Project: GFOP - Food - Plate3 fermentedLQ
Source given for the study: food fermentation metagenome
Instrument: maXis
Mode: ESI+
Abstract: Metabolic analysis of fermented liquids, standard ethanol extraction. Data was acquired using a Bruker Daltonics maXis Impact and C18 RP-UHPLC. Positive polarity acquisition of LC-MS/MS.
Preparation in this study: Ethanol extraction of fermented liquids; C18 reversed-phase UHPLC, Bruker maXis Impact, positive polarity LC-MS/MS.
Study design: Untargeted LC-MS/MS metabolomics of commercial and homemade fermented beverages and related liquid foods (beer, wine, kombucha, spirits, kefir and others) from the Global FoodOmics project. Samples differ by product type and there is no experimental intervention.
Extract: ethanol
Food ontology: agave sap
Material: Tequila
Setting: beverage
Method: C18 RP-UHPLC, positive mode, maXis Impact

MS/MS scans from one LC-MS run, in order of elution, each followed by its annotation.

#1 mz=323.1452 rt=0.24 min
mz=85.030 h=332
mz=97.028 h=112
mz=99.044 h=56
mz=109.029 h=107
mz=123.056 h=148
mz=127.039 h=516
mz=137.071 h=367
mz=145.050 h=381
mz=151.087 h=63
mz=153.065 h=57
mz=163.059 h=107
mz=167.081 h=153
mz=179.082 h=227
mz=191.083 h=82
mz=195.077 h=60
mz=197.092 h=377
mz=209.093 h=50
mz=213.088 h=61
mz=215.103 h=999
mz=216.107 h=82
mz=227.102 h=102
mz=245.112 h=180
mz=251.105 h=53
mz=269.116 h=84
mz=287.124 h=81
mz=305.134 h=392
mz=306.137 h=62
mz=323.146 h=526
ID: Likely formula C12H22N2O8 ([M+H]+, ion C12H23N2O8+).
Annotated peaks: 85.030: C4H5O2+; 97.028: C5H5O2+; 99.044: C5H7O2+; 109.029: C6H5O2+; 123.056: C6H7N2O+; 127.039: C6H7O3+; 137.071: C7H9N2O+; 145.050: C6H9O4+; 151.087: C8H11N2O+; 153.065: C7H9N2O2+; 167.081: C8H11N2O2+; 179.082: C9H11N2O2+; 191.083: C10H11N2O2+; 195.077: C9H11N2O3+; 197.092: C9H13N2O3+; 209.093: C10H13N2O3+; 213.088: C9H13N2O4+; 215.103: C9H15N2O4+; 227.102: C10H15N2O4+ (C2H8O4 lost); 245.112: C10H17N2O5+ (C2H6O3 lost); 251.105: C12H15N2O4+ (H8O4 lost); 287.124: C12H19N2O6+ (2 H2O lost); 305.134: C12H21N2O7+ (H2O lost); 323.146: C12H23N2O8+ (precursor)

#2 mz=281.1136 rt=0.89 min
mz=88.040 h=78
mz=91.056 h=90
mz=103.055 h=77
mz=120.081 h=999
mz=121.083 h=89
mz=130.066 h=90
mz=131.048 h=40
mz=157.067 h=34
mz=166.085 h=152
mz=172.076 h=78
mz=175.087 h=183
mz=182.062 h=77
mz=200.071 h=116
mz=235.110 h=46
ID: [M+H]+, C13H16N2O5, NC(CC(=O)O)C(=O)NC(Cc1ccccc1)C(=O)O, Asp-Phe [level 2]. (Organic acids and derivatives > Carboxylic acids and derivatives).
Annotated peaks: 88.040: C3H6NO2+; 91.056: C7H7+ benzyl/tropylium; 103.055: C8H7+; 120.081: C8H10N+ phenylalanine immonium; 130.066: C9H8N+; 131.048: C9H7O+; 172.076: C11H10NO+; 175.087: C10H11N2O+; 182.062: C12H8NO+ (CH9NO4 lost); 200.071: C12H10NO2+ (CH7NO3 lost)

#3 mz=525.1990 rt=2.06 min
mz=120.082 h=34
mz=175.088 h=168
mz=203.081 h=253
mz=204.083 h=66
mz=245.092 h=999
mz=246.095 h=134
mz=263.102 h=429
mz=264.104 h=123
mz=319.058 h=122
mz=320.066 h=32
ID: The ion is C26H29N4O8+. Class: Carboxylic acids and derivatives.
Annotated peaks: 175.088: C10H11N2O+; 203.081: C11H11N2O2+; 245.092: C13H13N2O3+; 263.102: C13H15N2O4+

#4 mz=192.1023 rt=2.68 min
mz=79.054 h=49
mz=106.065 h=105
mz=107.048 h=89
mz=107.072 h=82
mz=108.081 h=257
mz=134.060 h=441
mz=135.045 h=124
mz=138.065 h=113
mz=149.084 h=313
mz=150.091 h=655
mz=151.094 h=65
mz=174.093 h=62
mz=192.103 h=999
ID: The ion is C11H14NO2+. Class: Pyridines and derivatives.
Annotated peaks: 79.054: C6H7+; 106.065: C7H8N+ (C4H6O2 lost); 107.048: C7H7O+ (C4H7NO lost); 108.081: C7H10N+ (C4H4O2 lost); 134.060: C8H8NO+ (C3H6O lost); 135.045: C8H7O2+ (C3H7N lost); 150.091: C9H12NO+ (C2H2O lost); 174.093: C11H12NO+ (H2O lost); 192.103: C11H14NO2+ (precursor)

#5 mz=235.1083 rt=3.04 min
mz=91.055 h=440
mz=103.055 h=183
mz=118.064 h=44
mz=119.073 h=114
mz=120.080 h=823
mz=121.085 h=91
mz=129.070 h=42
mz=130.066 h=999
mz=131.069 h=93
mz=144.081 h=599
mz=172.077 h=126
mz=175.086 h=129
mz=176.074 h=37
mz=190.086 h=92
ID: The ion is C12H15N2O3+. Class: Carboxylic acids and derivatives.
Annotated peaks: 91.055: C7H7+; 103.055: C8H7+; 118.064: C8H8N+; 120.080: C8H10N+; 129.070: C10H9+; 130.066: C9H8N+; 144.081: C10H10N+ (C2H5NO3 lost); 175.086: C10H11N2O+ (C2H4O2 lost); 190.086: C11H12NO2+ (CH3NO lost)

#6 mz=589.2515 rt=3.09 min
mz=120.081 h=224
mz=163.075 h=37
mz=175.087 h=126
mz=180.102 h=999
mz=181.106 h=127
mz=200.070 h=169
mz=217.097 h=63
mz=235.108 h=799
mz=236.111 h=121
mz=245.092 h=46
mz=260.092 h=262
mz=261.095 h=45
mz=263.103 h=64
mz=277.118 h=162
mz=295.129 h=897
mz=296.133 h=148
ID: The ion is C28H37N4O10+. Class: Carboxylic acids and derivatives.
Annotated peaks: 120.081: C8H10N+; 175.087: C10H11N2O+; 180.102: C10H14NO2+; 200.070: C12H10NO2+; 217.097: C12H13N2O2+; 235.108: C12H15N2O3+; 245.092: C13H13N2O3+; 260.092: C14H14NO4+; 263.103: C13H15N2O4+; 277.118: C14H17N2O4+; 295.129: C14H19N2O5+

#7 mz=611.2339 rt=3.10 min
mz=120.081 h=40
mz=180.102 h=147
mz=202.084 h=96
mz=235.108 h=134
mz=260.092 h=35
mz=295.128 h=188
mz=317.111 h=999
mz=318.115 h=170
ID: The ion is C28H36N4NaO10+. Class: Carboxylic acids and derivatives.
Annotated peaks: 180.102: C10H14NO2+

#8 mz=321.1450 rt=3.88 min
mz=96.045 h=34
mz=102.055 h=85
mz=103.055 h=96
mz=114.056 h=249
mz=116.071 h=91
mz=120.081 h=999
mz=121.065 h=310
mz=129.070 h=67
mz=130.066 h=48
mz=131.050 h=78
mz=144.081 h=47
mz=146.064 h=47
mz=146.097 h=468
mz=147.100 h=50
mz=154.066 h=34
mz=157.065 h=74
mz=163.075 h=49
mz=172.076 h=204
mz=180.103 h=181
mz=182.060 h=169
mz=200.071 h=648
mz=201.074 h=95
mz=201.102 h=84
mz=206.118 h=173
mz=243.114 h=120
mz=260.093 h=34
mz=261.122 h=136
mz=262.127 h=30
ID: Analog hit: Aspartame | COC(=O)C(Cc1ccccc1)NC(=O)C(N)CC(=O)O | [M+H]+ | delta +26.0157 | +C2H2. Likely C16H20N2O5, observed as [M+H]+. Treat the relationship as a lead only.
Annotated peaks: 96.045: C5H6NO+; 103.055: C8H7+; 114.056: C5H8NO2+; 120.081: C8H10N+; 121.065: C8H9O+; 129.070: C10H9+; 130.066: C9H8N+; 131.050: C9H7O+; 144.081: C10H10N+; 146.097: C10H12N+; 154.066: C11H8N+; 157.065: C11H9O+; 163.075: C10H11O2+; 172.076: C11H10NO+; 180.103: C10H14NO2+; 200.071: C12H10NO2+; 201.102: C12H13N2O+; 206.118: C12H16NO2+; 243.114: C14H15N2O2+ (C2H6O3 lost); 260.093: C14H14NO4+ (C2H7NO lost); 261.122: C14H17N2O3+ (C2H4O2 lost)

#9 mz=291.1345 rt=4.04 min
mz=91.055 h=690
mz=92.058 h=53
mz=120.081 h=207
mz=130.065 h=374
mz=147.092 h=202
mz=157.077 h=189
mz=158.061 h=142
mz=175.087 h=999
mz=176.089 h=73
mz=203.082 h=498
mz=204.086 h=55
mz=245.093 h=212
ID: Likely formula C15H18N2O4 ([M+H]+, ion C15H19N2O4+). Class: Carboxylic acids and derivatives.
Annotated peaks: 91.055: C7H7+; 120.081: C8H10N+; 130.065: C9H8N+; 147.092: C9H11N2+; 157.077: C10H9N2+; 158.061: C10H8NO+; 175.087: C10H11N2O+; 203.082: C11H11N2O2+ (C4H8O2 lost); 245.093: C13H13N2O3+ (C2H6O lost)
Ranked candidates for C15H18N2O4 [M+H]+: 0.12 ethyl 2-(5-benzyl-3,6-dioxopiperazin-2-yl)acetate, CCOC(=O)CC1NC(=O)C(Cc2ccccc2)NC1=O (in silico); 0.88 not listed

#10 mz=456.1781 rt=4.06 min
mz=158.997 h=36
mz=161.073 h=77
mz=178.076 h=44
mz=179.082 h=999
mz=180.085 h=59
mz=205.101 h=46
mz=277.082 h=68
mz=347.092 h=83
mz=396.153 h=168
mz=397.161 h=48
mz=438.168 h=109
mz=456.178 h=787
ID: Formula C21H22FN7O4 ([M+H]+), rings plus double bonds: 14. No structure assigned.
Annotated peaks: 161.073: C6H10FN2O2+; 178.076: C9H9FN3+; 397.161: C19H21N6O4+ (C2H2FN lost); 438.168: C21H21FN7O3+ (H2O lost); 456.178: C21H23FN7O4+ (precursor)

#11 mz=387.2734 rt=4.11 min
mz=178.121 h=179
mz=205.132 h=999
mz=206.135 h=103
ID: The ion is C20H36N4NaO2+.
Annotated peaks: 178.121: C9H17NNaO+; 205.132: C10H18N2NaO+

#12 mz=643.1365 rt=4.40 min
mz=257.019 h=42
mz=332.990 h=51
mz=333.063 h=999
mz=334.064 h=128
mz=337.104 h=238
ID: The ion is C24H28N8NaO8S2+.

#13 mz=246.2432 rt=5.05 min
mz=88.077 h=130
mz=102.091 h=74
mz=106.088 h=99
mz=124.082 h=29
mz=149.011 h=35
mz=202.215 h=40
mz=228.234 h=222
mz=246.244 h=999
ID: The ion is C14H32NO2+.
Annotated peaks: 202.215: C12H28NO+ (C2H4O lost); 228.234: C14H30NO+ (H2O lost); 246.244: C14H32NO2+ (precursor)

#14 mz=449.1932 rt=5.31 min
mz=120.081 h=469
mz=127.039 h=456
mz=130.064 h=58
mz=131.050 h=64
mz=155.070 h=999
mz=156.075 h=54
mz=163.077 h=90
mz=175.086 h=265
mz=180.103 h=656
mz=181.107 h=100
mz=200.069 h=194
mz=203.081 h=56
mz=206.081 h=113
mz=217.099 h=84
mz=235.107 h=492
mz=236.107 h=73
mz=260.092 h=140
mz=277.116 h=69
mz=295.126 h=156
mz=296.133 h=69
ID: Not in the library, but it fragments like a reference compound (COC(=O)C(Cc1ccccc1)NC(=O)C(CC(=O)O)NCc1cc(OC)c(O)c(OC)c1) offset by -12.0000 = -C. That gives C22H28N2O8 ([M+H]+). The formula is firmer than the structure.
Annotated peaks: 120.081: C8H10N+; 130.064: C9H8N+; 131.050: C9H7O+; 155.070: C8H11O3+; 175.086: C10H11N2O+; 180.103: C10H14NO2+; 203.081: C11H11N2O2+; 206.081: C11H12NO3+; 217.099: C12H13N2O2+; 235.107: C12H15N2O3+; 260.092: C14H14NO4+

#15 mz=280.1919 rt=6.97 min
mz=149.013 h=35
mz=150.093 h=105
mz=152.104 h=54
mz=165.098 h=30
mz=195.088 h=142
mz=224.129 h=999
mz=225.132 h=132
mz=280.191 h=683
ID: Likely formula C16H25NO3 ([M+H]+, ion C16H26NO3+).
Annotated peaks: 150.093: C9H12NO+; 224.129: C12H18NO3+ (C4H8 lost); 280.191: C16H26NO3+ (precursor)

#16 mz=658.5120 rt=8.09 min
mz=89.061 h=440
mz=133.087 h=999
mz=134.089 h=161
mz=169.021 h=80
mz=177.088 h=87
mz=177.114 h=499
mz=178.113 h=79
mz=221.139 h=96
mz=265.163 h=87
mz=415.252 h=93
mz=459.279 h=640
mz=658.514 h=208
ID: Likely formula C33H68O11 ([M+NH4]+, ion C33H72NO11+). Class: Organooxygen compounds.
Annotated peaks: 89.061: C4H9O2+; 133.087: C6H13O3+; 177.114: C8H17O4+; 221.139: C10H21O5+; 265.163: C12H25O6+; 415.252: C18H39O10+; 459.279: C20H43O11+; 658.514: C33H72NO11+ (precursor)
Ranked candidates for C33H68O11 [M+NH4]+: 0.13 CCCCCCCCCCCC(C)OCCOCCOCCOCCOCCOCCOCCOCCOCCOCCO; 0.11 C13-Alcohol-10-ethoxylate, CCCCCCCCCCCCCOCCOCCOCCOCCOCCOCCOCCOCCOCCOCCO; 0.76 not listed

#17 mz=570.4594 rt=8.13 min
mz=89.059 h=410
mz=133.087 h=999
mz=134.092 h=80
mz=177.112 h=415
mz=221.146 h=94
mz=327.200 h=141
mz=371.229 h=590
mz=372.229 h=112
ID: Likely formula C29H60O9 ([M+NH4]+, ion C29H64NO9+). Class: Organooxygen compounds.
Annotated peaks: 89.059: C4H9O2+; 133.087: C6H13O3+; 177.112: C8H17O4+; 327.200: C14H31O8+; 371.229: C16H35O9+
Ranked candidates for C29H60O9 [M+NH4]+: 0.26 CCCCCCCCCCCC(C)OCCOCCOCCOCCOCCOCCOCCOCCO; 0.14 CCCCCCCCCCCCCOCCOCCOCCOCCOCCOCCOCCOCCO; 0.04 CCCCCCCCCCC(CC)OCCOCCOCCOCCOCCOCCOCCOCCO (in silico); 0.03 CCCCCCC(CCCCCC)OCCOCCOCCOCCOCCOCCOCCOCCO (in silico); 0.53 not listed

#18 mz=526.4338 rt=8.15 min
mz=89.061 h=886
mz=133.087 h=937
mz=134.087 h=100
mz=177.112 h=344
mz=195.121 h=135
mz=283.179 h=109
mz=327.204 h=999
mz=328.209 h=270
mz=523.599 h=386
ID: Likely formula C27H56O8 ([M+NH4]+, ion C27H60NO8+). Class: Organooxygen compounds.
Annotated peaks: 327.204: C14H31O8+
Ranked candidates for C27H56O8 [M+NH4]+: 0.19 CCCCCCCCCCCCCOCCOCCOCCOCCOCCOCCOCCO; 0.10 CCCCCCCCCCCC(C)OCCOCCOCCOCCOCCOCCOCCO (in silico); 0.71 not listed

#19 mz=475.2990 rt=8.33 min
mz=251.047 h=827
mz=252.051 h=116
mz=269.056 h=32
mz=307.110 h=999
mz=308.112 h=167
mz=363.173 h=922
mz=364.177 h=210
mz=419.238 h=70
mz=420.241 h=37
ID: Likely formula C28H43O4P ([M+H]+, ion C28H44O4P+). Class: Organic phosphoric acids and derivatives.
Annotated peaks: 251.047: C12H12O4P+; 307.110: C16H20O4P+; 363.173: C20H28O4P+; 419.238: C24H36O4P+ (C4H8 lost)
Ranked candidates for C28H43O4P [M+H]+: 0.30 bis(2,4-ditert-butylphenyl) hydrogen phosphate, CC(C)(C)c1ccc(OP(=O)(O)Oc2ccc(C(C)(C)C)cc2C(C)(C)C)c(C(C)(C)C)c1; 0.07 bis(2,6-ditert-butylphenyl) hydrogen phosphate, CC(C)(C)c1cccc(C(C)(C)C)c1OP(=O)(O)Oc1c(C(C)(C)C)cccc1C(C)(C)C; 0.04 CC(C)(C)CC(C)(C)c1ccc(OP(=O)(O)Oc2ccc(C(C)(C)CC(C)(C)C)cc2)cc1; 0.03 bis(3,5-ditert-butylphenyl) hydrogen phosphate, CC(C)(C)c1cc(OP(=O)(O)Oc2cc(C(C)(C)C)cc(C(C)(C)C)c2)cc(C(C)(C)C)c1; 0.56 not listed

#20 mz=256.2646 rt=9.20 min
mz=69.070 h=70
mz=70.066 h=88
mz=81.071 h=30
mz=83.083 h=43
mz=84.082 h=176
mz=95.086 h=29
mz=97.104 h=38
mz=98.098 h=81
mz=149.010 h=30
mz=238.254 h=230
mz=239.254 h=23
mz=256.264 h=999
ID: The ion is C16H34NO+.
Annotated peaks: 69.070: C5H9+; 70.066: C4H8N+; 81.071: C6H9+; 84.082: C5H10N+; 95.086: C7H11+; 98.098: C6H12N+; 238.254: C16H32N+ (H2O lost); 256.264: C16H34NO+ (precursor)

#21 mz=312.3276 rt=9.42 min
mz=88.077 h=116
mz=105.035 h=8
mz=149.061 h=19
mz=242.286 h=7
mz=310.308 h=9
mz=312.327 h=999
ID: Likely formula C20H41NO ([M+H]+, ion C20H42NO+).
Annotated peaks: 88.077: C4H10NO+; 242.286: C16H36N+ (C4H6O lost); 312.327: C20H42NO+ (precursor)
Ranked candidates for C20H41NO [M+H]+: 0.06 N-hexadecylbutanamide, CCCCCCCCCCCCCCCCNC(=O)CCC; 0.04 4-hexadecylmorpholine, CCCCCCCCCCCCCCCCN1CCOCC1; 0.04 N-hexadecyl-2-methylpropanamide, CCCCCCCCCCCCCCCCNC(=O)C(C)C; 0.86 not listed

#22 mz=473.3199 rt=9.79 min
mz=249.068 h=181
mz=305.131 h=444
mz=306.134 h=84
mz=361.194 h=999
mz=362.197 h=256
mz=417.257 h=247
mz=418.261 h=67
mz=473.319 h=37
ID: Likely formula C29H45O3P ([M+H]+, ion C29H46O3P+). Class: Benzene and substituted derivatives.
Annotated peaks: 305.131: C17H22O3P+; 361.194: C21H30O3P+; 417.257: C25H38O3P+ (C4H8 lost); 473.319: C29H46O3P+ (precursor)
Ranked candidates for C29H45O3P [M+H]+: 0.25 CC(C)(C)c1ccc(OP(C)(=O)Oc2ccc(C(C)(C)C)cc2C(C)(C)C)c(C(C)(C)C)c1; 0.14 bis(2,4-ditert-butylphenyl) methyl phosphite, COP(Oc1ccc(C(C)(C)C)cc1C(C)(C)C)Oc1ccc(C(C)(C)C)cc1C(C)(C)C; 0.11 Cc1cc(C(C)(C)C)c(OP(O)Oc2ccc(C(C)(C)C)cc2C(C)(C)C)c(C(C)(C)C)c1; 0.50 not listed

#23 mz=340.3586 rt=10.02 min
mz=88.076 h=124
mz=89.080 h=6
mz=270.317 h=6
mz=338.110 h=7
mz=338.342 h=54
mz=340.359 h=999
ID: Likely formula C22H45NO ([M+H]+, ion C22H46NO+).
Annotated peaks: 88.076: C4H10NO+; 270.317: C18H40N+ (C4H6O lost); 340.359: C22H46NO+ (precursor)
Ranked candidates for C22H45NO [M+H]+: 0.11 N-octadecylbutanamide, CCCCCCCCCCCCCCCCCCNC(=O)CCC; 0.06 4-octadecylmorpholine, CCCCCCCCCCCCCCCCCCN1CCOCC1; 0.03 2-methyl-N-octadecylpropanamide, CCCCCCCCCCCCCCCCCCNC(=O)C(C)C; 0.80 not listed

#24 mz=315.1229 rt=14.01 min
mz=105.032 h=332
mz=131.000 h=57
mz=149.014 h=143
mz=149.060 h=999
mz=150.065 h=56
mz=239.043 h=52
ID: Diethylene glycol dibenzoate, O=C(OCCOCCOC(=O)c1ccccc1)c1ccccc1 or a close isomer (C18H18O5, [M+H]+).
Annotated peaks: 149.060: C9H9O2+
Ranked candidates for C18H18O5 [M+H]+: 0.41 Diethylene glycol dibenzoate, O=C(OCCOCCOC(=O)c1ccccc1)c1ccccc1; 0.59 not listed
